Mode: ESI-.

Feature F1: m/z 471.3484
97.0660 (1) [C6H9O-] 191.1445 (1) [C13H19O-] 205.1605 (2) [C14H21O-] 207.1762 (3) [C14H23O-] 263.1654 (3) [C16H23O3-] 377.2874 (2) 393.3181 (3) [C28H41O- (C2H6O3 lost)] 407.3324 (1) [C29H43O- (CH2O2 + H2O lost)] 411.3264 (2) 427.3592 (8) [C29H47O2- (CO2 lost)] 441.3378 (2) [C29H45O3- (CH2O lost)] 453.3382 (3) [C30H45O3- (H2O lost)] 461.9935 (1) 471.3489 (100) [precursor].
ID: Ion formula C30H47O4-; adduct and structure open. Likely class: Prenol lipids. CE 27.5.

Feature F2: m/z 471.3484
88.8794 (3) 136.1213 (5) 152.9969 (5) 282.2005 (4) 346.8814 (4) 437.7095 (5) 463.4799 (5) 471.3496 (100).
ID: Not annotated. CE 27.5.

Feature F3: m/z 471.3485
60.9931 (1) [CHO3-] 73.0262 (1) 78.9593 (1) 99.8702 (1) 152.9960 (1) 425.3431 (1) [C29H45O2- (CH2O2 lost)] 453.3386 (2) [C30H45O3- (H2O lost)] 471.3485 (100) [precursor].
ID: Ion formula C30H47O4-; adduct and structure open. Likely class: Prenol lipids. CE 27.5.

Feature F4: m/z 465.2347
59.0139 (100) [C2H3O2-] 71.0140 (5) [C3H3O2-] 89.0246 (12) [C3H5O3-] 101.0245 (4) 113.0247 (3) 119.0352 (6) [C4H7O4-].
ID: Ion formula C21H37O11-; adduct and structure open. CE 27.5.

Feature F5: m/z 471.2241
59.0139 (100) [C2H3O2-] 71.0139 (21) [C3H3O2-] 73.0295 (6) [C3H5O2-] 85.0295 (9) [C4H5O2-] 89.0245 (4) 101.0246 (11) [C4H5O3-] 113.0247 (8) [C5H5O3-] 161.0458 (21) [C6H9O5-] 223.0624 (3) 411.2028 (12) [C21H31O8- (C2H4O2 lost)].
ID: Ion formula C23H35O10-; adduct and structure open. Likely class: Prenol lipids. CE 27.5.

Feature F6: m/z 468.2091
59.0139 (13) [C2H3O2-] 61.9884 (100) 89.0244 (5) [C3H5O3-] 165.0193 (5) [C8H5O4-] 195.0667 (5) [C10H11O4-].
ID: Level 4: C19H34NO12-. CE 27.5.

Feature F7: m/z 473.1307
59.0138 (36) [C2H3O2-] 69.0430 (5) 71.0139 (9) [C3H3O2-] 89.0244 (5) [C3H5O3-] 99.0089 (69) [C4H3O3-] 105.0348 (9) [C7H5O-] 117.0348 (10) [C8H5O-] 134.0376 (94) [C8H6O2-•] 149.0612 (9) [C9H9O2-] 162.0322 (5) 177.0564 (6) [C10H9O3-] 178.0275 (9) 193.0508 (100) [C10H9O4-] 261.0615 (6) [C10H13O8-].
ID: Ion C20H25O13-, likely [M-H]- of C20H26O13; structure open. CE 27.5.

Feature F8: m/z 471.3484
60.9930 (1) [CHO3-] 78.9592 (1) 273.2626 (1) 317.8921 (1) 395.2994 (1) 409.3497 (1) [C29H45O- (CH2O3 lost)] 425.3439 (1) [C29H45O2- (CH2O2 lost)] 453.3380 (3) [C30H45O3- (H2O lost)] 471.3484 (100) [precursor].
ID: Ion formula C30H47O4-; adduct and structure open. Likely class: Prenol lipids. CE 27.5.

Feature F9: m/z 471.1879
59.0139 (100) [C2H3O2-] 71.0139 (28) [C3H3O2-] 73.0294 (7) [C3H5O2-] 83.0138 (4) [C4H3O2-] 85.0296 (11) [C4H5O2-] 89.0245 (13) [C3H5O3-] 101.0245 (18) [C4H5O3-] 105.0347 (4) 113.0246 (12) [C5H5O3-] 161.0461 (17) [C6H9O5-] 179.0560 (4) 191.0564 (5) [C7H11O6-] 223.0614 (5) [C11H11O5-] 411.2036 (8).
ID: Ion formula C22H31O11-; adduct and structure open. CE 27.5.

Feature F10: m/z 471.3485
57.0343 (1) [C3H5O-] 59.0139 (1) [C2H3O2-] 60.9931 (1) [CHO3-] 61.9884 (1) 89.9948 (1) 97.0659 (1) [C6H9O-] 209.0442 (1) 230.8821 (1) 391.3016 (1) [C28H39O- (C2H8O3 lost)] 407.3357 (1) 425.3066 (2) [C28H41O3- (C2H6O lost)] 453.3390 (2) [C30H45O3- (H2O lost)] 471.3497 (100) [precursor].
ID: Ion formula C30H47O4-; adduct and structure open. CE 27.5.

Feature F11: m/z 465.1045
57.0345 (11) [C3H5O-] 125.0247 (100) [C6H5O3-] 151.0040 (23) 152.0117 (10) 153.0196 (14) [C7H5O4-] 175.0403 (21) [C10H7O3-] 177.0195 (25) [C9H5O4-] 178.9989 (17) 199.0404 (10) [C12H7O3-] 217.0508 (12) [C12H9O4-] 241.0505 (9) [C14H9O4-] 285.0409 (76) [C15H9O6- (C6H12O6 lost)] 303.0514 (64) [C15H11O7- (C6H10O5 lost)] 465.1035 (48) [precursor].
ID: Tentative: Taxifolin 7-glucoside (C21H22O12, [M-H]-), O=C1c2c(O)cc(OC3OC(CO)C(O)C(O)C3O)cc2OC(c2ccc(O)c(O)c2)C1O, or a close isomer. CE 27.5.

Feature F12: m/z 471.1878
59.0139 (100) [C2H3O2-] 71.0139 (37) [C3H3O2-] 85.0662 (16) [C5H9O-] 89.0245 (62) [C3H5O3-] 95.0505 (20) [C6H7O-] 101.0247 (17) [C4H5O3-] 105.0344 (21) [C7H5O-] 107.0505 (26) [C7H7O-] 113.0246 (15) [C5H5O3-] 115.0769 (12) [C6H11O2-] 119.0352 (20) [C4H7O4-] 143.0715 (37) [C7H11O3-] 145.0661 (12) [C10H9O-] 157.0657 (11) [C11H9O-].
ID: Ion formula C22H31O11-; adduct and structure open. CE 27.5.

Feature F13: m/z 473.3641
59.0139 (2) [C2H3O2-] 60.9931 (1) [CHO3-] 71.0503 (2) [C4H7O-] 395.2969 (1) 397.3137 (1) 409.3494 (6) [C29H45O- (CH2O2 + H2O lost)] 410.3530 (1) 411.3258 (4) 413.3437 (5) [C28H45O2- (C2H4O2 lost)] 429.3747 (30) [C29H49O2- (CO2 lost)] 430.3783 (4) 443.3224 (1) 445.3304 (3) 473.3671 (100) [precursor].
ID: Ion formula C30H49O4-; adduct and structure open. Likely class: Prenol lipids. CE 27.5.

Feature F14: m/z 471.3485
60.9930 (1) [CHO3-] 377.2851 (4) [C27H37O- (C3H10O3 lost)] 378.2887 (1) 391.3020 (3) [C28H39O- (C2H8O3 lost)] 393.3160 (3) [C28H41O- (C2H6O3 lost)] 394.3209 (1) 407.3318 (4) [C29H43O- (CH2O2 + H2O lost)] 408.3375 (1) 409.3493 (1) [C29H45O- (CH2O3 lost)] 413.3077 (2) [C27H41O3- (C3H6O lost)] 453.3384 (1) [C30H45O3- (H2O lost)] 471.3484 (100) [precursor].
ID: Ion formula C30H47O4-; adduct and structure open. CE 27.5.

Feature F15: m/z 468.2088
59.0139 (36) [C2H3O2-] 60.0172 (5) 61.0180 (5) 61.9884 (100) 71.0139 (10) [C3H3O2-] 89.0246 (9) [C3H5O3-] 101.0247 (5) [C4H5O3-] 113.0245 (4) 163.0765 (6) [C10H11O2-] 165.0195 (20) [C8H5O4-] 179.0357 (5) [C9H7O4-] 180.0431 (15) [C9H8O4-•] 195.0665 (30) [C10H11O4-] 225.0769 (8) [C11H13O5-].
ID: Formula only (level 4): ion C19H34NO12-; adduct uncertain. CE 27.5.

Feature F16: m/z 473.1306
59.0139 (19) [C2H3O2-] 71.0139 (7) [C3H3O2-] 75.0088 (4) [C2H3O3-] 89.0244 (5) [C3H5O3-] 99.0090 (22) [C4H3O3-] 117.0348 (4) 134.0376 (100) [C8H6O2-•] 135.0410 (4) 149.0610 (5) [C9H9O2-] 178.0271 (6) 193.0508 (73) [C10H9O4-] 194.0536 (4) 297.0829 (12) [C10H17O10- (C10H8O3 lost)].
ID: Ion C20H25O13-, likely [M-H]- of C20H26O13; structure open. CE 27.5.

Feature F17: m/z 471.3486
60.9931 (1) [CHO3-] 425.3473 (1) 453.3388 (2) [C30H45O3- (H2O lost)] 471.3486 (100) [precursor].
ID: Ion formula C30H47O4-; adduct and structure open. Likely class: Prenol lipids. CE 27.5.

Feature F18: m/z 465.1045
57.0345 (13) [C3H5O-] 59.0139 (13) 125.0246 (100) [C6H5O3-] 151.0038 (16) 152.0116 (10) [C7H4O4-•] 153.0199 (10) [C7H5O4-] 175.0401 (23) [C10H7O3-] 177.0194 (22) [C9H5O4-] 178.9991 (15) 199.0405 (11) [C12H7O3-] 217.0508 (14) [C12H9O4-] 285.0408 (80) [C15H9O6- (C6H12O6 lost)] 303.0514 (66) [C15H11O7- (C6H10O5 lost)] 465.1034 (52) [precursor].
ID: Formula C21H22O12, ion [M-H]-. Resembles Taxifolin 7-glucoside (O=C1c2c(O)cc(OC3OC(CO)C(O)C(O)C3O)cc2OC(c2ccc(O)c(O)c2)C1O) but not peak for peak; possibly an isomer. CE 27.5.

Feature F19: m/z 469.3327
60.9931 (2) [CHO3-] 70.8922 (1) 99.0815 (1) [C6H11O-] 191.1442 (1) [C13H19O-] 205.1586 (1) 255.1071 (1) 375.2707 (1) [C27H35O- (C3H10O3 lost)] 391.3005 (9) [C28H39O- (C2H6O3 lost)] 392.3056 (1) 407.3327 (9) [C29H43O- (CH2O3 lost)] 408.3374 (1) 445.8840 (1) 451.3232 (1) [C30H43O3- (H2O lost)] 469.3331 (100) [precursor].
ID: Ion formula C30H45O4-; adduct and structure open. CE 27.5.

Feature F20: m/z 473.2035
59.0139 (28) [C2H3O2-] 71.0138 (5) [C3H3O2-] 89.0245 (6) [C3H5O3-] 119.0505 (8) [C8H7O-] 134.0376 (47) [C8H6O2-•] 137.0246 (7) [C7H5O3-] 149.0610 (16) [C9H9O2-] 178.0273 (29) [C9H6O4-•] 193.0508 (100) [C10H9O4-] 194.0543 (5) 355.1043 (8) [C16H19O9- (C6H14O2 lost)].
ID: Best ion formula, uncertain: C22H33O11-. CE 27.5.

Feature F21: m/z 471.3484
134.9442 (2) 393.3163 (16) [C28H41O- (C2H6O3 lost)] 408.3813 (1) 409.3476 (20) [C29H45O- (CH2O3 lost)] 410.3481 (2) 427.3592 (8) [C29H47O2- (CO2 lost)] 441.3116 (2) 453.3369 (3) 471.3482 (100) [precursor].
ID: Ion formula C30H47O4-; adduct and structure open. Likely class: Prenol lipids. CE 27.5.

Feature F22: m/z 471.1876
59.0139 (72) [C2H3O2-] 65.0396 (12) [C5H5-] 71.0139 (29) [C3H3O2-] 85.0298 (15) [C4H5O2-] 89.0246 (17) [C3H5O3-] 89.0398 (71) [C7H5-] 93.0347 (67) [C6H5O-] 101.0241 (16) [C4H5O3-] 111.0454 (9) [C6H7O2-] 113.0246 (7) [C5H5O3-] 157.0657 (8) [C11H9O-] 161.0454 (17) [C6H9O5-] 183.0818 (100) [C13H11O-] 393.1941 (9) [C21H29O7- (CH2O4 lost)].
ID: Ion formula C22H31O11-; adduct and structure open. CE 27.5.

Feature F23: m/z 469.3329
382.0316 (3) 425.3437 (35) [C29H45O2- (CO2 lost)] 426.3474 (6) 451.3216 (6) [C30H43O3- (H2O lost)] 469.3326 (100) [precursor].
ID: Ion formula C30H45O4-; adduct and structure open. CE 27.5.

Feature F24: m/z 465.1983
59.0139 (100) [C2H3O2-] 71.0139 (67) [C3H3O2-] 73.0295 (18) [C3H5O2-] 83.0140 (14) [C4H3O2-] 85.0296 (25) [C4H5O2-] 89.0246 (33) [C3H5O3-] 95.0139 (8) [C5H3O2-] 101.0246 (54) [C4H5O3-] 113.0246 (45) [C5H5O3-] 119.0352 (13) [C4H7O4-] 125.0247 (9) [C6H5O3-] 161.0458 (19) [C6H9O5-] 179.0563 (9) [C6H11O6-] 423.1875 (31) [C18H31O11- (C2H2O lost)].
ID: Ion formula C20H33O12-; adduct and structure open. CE 27.5.

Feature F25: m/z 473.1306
59.0139 (11) [C2H3O2-] 71.0139 (5) [C3H3O2-] 75.0088 (5) [C2H3O3-] 99.0089 (24) [C4H3O3-] 117.0347 (5) [C8H5O-] 134.0376 (100) [C8H6O2-•] 135.0406 (4) 149.0608 (5) [C9H9O2-] 178.0273 (4) 193.0508 (81) [C10H9O4-] 194.0540 (4) 297.0831 (12) [C10H17O10- (C10H8O3 lost)].
ID: Ion C20H25O13-, likely [M-H]- of C20H26O13; structure open. Likely class: Organooxygen compounds. CE 27.5.

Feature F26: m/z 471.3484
119.1055 (4) 138.9418 (4) 375.2696 (4) [C27H35O- (C3H12O3 lost)] 377.2843 (6) 393.3184 (23) [C28H41O- (C2H6O3 lost)] 409.3473 (39) [C29H45O- (CH2O3 lost)] 410.3519 (6) 427.3583 (15) [C29H47O2- (CO2 lost)] 453.3389 (7) [C30H45O3- (H2O lost)] 471.3486 (100) [precursor].
ID: Ion formula C30H47O4-; adduct and structure open. Likely class: Prenol lipids. CE 27.5.

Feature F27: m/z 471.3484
67.9066 (1) 98.9860 (1) 120.1078 (2) 142.9384 (1) 152.1200 (1) 170.8438 (1) 292.0960 (2) 351.1516 (2) 393.3179 (7) [C28H41O- (C2H6O3 lost)] 394.3705 (1) 409.3484 (9) [C29H45O- (CH2O3 lost)] 411.3266 (2) [C28H43O2- (C2H4O2 lost)] 453.3392 (4) [C30H45O3- (H2O lost)] 471.3487 (100) [precursor].
ID: Ion formula C30H47O4-; adduct and structure open. CE 27.5.

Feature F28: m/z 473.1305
59.0139 (7) [C2H3O2-] 134.0376 (46) [C8H6O2-•] 137.0246 (7) [C7H5O3-] 149.0610 (17) [C9H9O2-] 178.0272 (32) [C9H6O4-•] 193.0507 (100) [C10H9O4-] 194.0540 (5) 355.1041 (9) [C16H19O9- (C4H6O4 lost)] 473.1307 (5) [precursor].
ID: Ion C20H25O13-, likely [M-H]- of C20H26O13; structure open. Likely class: Organooxygen compounds. CE 27.5.

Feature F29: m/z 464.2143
59.0138 (12) [C2H3O2-] 61.9884 (100) 71.0140 (13) [C3H3O2-] 85.0297 (4) 89.0246 (9) [C3H5O3-] 101.0246 (8) [C4H5O3-] 289.1656 (4) 303.2171 (6) 421.2074 (8).
ID: Formula only (level 4): ion C20H34NO11-; adduct uncertain. CE 27.5.

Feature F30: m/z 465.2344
59.0138 (100) [C2H3O2-] 71.0139 (29) [C3H3O2-] 85.0295 (8) [C4H5O2-] 89.0245 (46) [C3H5O3-] 101.0245 (21) [C4H5O3-] 113.0245 (13) [C5H5O3-] 119.0350 (21) [C4H7O4-] 125.0246 (27) [C6H5O3-] 151.0036 (8) 161.0454 (6) [C6H9O5-] 179.0567 (11) [C6H11O6-] 285.0401 (13) 303.0512 (17) 405.2132 (62) [C19H33O9- (C2H4O2 lost)].
ID: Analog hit: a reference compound | CC(O)C=CC1(O)C(C)C(OC2OC(CO)C(O)C(O)C2O)C(O)CC1(C)C | [M+HCOO]- | delta +14.0157 | +CH2. 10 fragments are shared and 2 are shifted. Formula C20H36O9, [M+HCOO]-. The link is tentative. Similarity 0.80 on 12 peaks. CE 27.5.

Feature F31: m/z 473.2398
59.0139 (100) [C2H3O2-] 61.9884 (19) 71.0139 (20) [C3H3O2-] 73.0295 (11) [C3H5O2-] 83.0140 (5) [C4H3O2-] 85.0296 (11) [C4H5O2-] 89.0245 (5) [C3H5O3-] 99.0089 (4) 101.0245 (22) [C4H5O3-] 113.0245 (9) [C5H5O3-] 161.0457 (11) [C6H9O5-] 251.1655 (5) [C15H23O3-] 413.2185 (85) [C21H33O8- (C2H4O2 lost)] 414.2212 (8).
ID: Ion formula C23H37O10-; adduct and structure open. CE 27.5.

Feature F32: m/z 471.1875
59.0139 (100) [C2H3O2-] 71.0139 (11) [C3H3O2-] 85.0296 (5) [C4H5O2-] 89.0245 (5) [C3H5O3-] 101.0246 (5) [C4H5O3-] 105.0348 (42) [C7H5O-] 107.0505 (12) [C7H7O-] 113.0246 (5) [C5H5O3-] 135.0457 (8) [C8H7O2-] 159.0452 (4) [C10H7O2-] 161.0457 (5) [C6H9O5-] 193.0511 (7) [C10H9O4-] 223.0617 (9) [C11H11O5-] 231.1027 (6) [C14H15O3-].
ID: Ion C22H31O11-, likely [M+CH3COO]- of C20H28O9; structure open. CE 27.5.

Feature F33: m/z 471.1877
59.0139 (100) [C2H3O2-] 68.9871 (40) 71.0138 (29) [C3H3O2-] 89.0247 (26) [C3H5O3-] 95.0502 (14) [C6H7O-] 101.0245 (13) [C4H5O3-] 105.0346 (13) [C7H5O-] 119.0354 (13) [C4H7O4-] 119.0503 (19) [C8H7O-] 128.0353 (11) 143.0716 (32) [C7H11O3-] 145.0664 (20) [C10H9O-] 175.0771 (25) [C11H11O2-] 193.0508 (12) [C10H9O4-].
ID: Ion formula C22H31O11-; adduct and structure open. CE 27.5.

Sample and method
Source given for the study: Platycodon grandiflorus
MS platform: Q Exactive
Project: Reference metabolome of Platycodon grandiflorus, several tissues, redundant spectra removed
